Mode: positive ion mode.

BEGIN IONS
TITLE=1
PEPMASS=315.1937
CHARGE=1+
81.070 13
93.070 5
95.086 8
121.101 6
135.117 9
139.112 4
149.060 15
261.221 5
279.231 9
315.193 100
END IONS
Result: Composition C18H28NaO3+; not identified further. Another ion of the same compound would help confirm this. Eluted at 297 s.
Peak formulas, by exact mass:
  315.193 = C18H28NaO3+ precursor
  149.060 = C9H9O2+
  139.112 = C9H15O+
  135.117 = C10H15+
  121.101 = C9H13+
  95.086 = C7H11+
  93.070 = C7H9+
  81.070 = C6H9+

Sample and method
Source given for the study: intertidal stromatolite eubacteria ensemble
Acquired on: Q Exactive
Study design: Stromatolite substrate cores from an intertidal barrage pool were sampled in triplicate at flagged sites over two days, with a few samples from a second site. The study profiles metabolites by depth in the core and by pool region, paired with water DOM samples.
Preparation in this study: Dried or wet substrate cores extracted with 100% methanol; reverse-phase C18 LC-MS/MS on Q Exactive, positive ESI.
Extract: methanol (100%)
Core depth: middle
Setting: Middle of pool
Time: day 2
Material: stromatolite substrate core
Method: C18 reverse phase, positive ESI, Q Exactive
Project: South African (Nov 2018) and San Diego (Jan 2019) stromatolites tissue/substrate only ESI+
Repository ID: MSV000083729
